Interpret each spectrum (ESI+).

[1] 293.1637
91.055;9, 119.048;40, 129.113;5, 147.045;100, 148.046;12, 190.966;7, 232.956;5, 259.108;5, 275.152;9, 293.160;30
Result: Main product ions: 275.152 C14H19N4O2+, 147.045 C9H7O2+. C14H21N4O3+; most likely C14H20N4O3 as [M+H]+. No structure assigned. Class: Cinnamic acids and derivatives. Estimated probability 0.91. RT = 1.9 min.
Structure candidates for C14H20N4O3 [M+H]+, most likely first: N=C(N)NCC(O)CCNC(=O)C=Cc1ccc(O)cc1: 0.27 | NC(N)=NCCC(O)CNC(=O)C=Cc1ccc(O)cc1: 0.04 | none of these: 0.69

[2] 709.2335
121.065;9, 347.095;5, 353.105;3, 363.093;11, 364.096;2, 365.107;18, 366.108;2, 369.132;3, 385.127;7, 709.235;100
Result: [M+Na]+ of C31H42O17: Excelside b, CC=C1C(OC2OC(COC3OC(CO)C(O)C(O)C3O)C(O)C(O)C2O)OC=C(C(=O)OC)C1CC(=O)OCCc1ccc(O)cc1, or an isomer much like it. Class: Prenol lipids. Estimated probability 0.94. RT = 2.5 min.
Structure candidates for C31H42O17 [M+Na]+, most likely first: Excelside b, CC=C1C(OC2OC(COC3OC(CO)C(O)C(O)C3O)C(O)C(O)C2O)OC=C(C(=O)OC)C1CC(=O)OCCc1ccc(O)cc1: 0.45 | CC=C1C(OC2OC(CO)C(O)C(OC3OC(CO)C(O)C(O)C3O)C2O)OC=C(C(=O)OC)C1CC(=O)OCCc1ccc(O)cc1: 0.05 | none of these: 0.50

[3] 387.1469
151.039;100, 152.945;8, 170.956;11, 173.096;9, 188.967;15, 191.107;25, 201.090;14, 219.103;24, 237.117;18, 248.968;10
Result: C21H23O7+; most likely C21H22O7 as [M+H]+. No structure assigned. Estimated probability 0.93. RT = 3.3 min.
Structure candidates for C21H22O7 [M+H]+, most likely first: CC=CC1=CC2=C(CO1)C(OC(=O)c1c(C)cc(O)cc1O)C(C)(O)C(=O)C2: 0.24 | none of these: 0.76

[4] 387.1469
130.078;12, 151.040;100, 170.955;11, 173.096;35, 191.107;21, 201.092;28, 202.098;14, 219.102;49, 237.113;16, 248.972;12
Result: C21H23O7+; most likely C21H22O7 as [M+H]+. No structure assigned. Estimated probability 0.93. RT = 3.7 min.
Structure candidates for C21H22O7 [M+H]+, most likely first: CC=CC1=CC2=C(CO1)C(OC(=O)c1c(C)cc(O)cc1O)C(C)(O)C(=O)C2: 0.24 | none of these: 0.76

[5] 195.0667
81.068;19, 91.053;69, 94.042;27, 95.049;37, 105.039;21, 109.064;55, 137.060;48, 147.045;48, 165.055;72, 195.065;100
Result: The ion is C10H11O4+. Estimated probability 0.98. RT = 3.8 min

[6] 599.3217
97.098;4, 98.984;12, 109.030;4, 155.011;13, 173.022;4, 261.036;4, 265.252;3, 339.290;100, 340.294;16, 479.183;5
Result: C27H52O12P+; most likely C27H51O12P as [M+H]+. No structure assigned. Class: Glycerophospholipids. Estimated probability 0.97. RT = 3.9 min

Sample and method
Instrument: Maxis II HD Bruker q-TOF
Preparation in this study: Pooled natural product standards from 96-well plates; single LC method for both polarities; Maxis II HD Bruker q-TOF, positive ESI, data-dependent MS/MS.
Run type: standard
Title: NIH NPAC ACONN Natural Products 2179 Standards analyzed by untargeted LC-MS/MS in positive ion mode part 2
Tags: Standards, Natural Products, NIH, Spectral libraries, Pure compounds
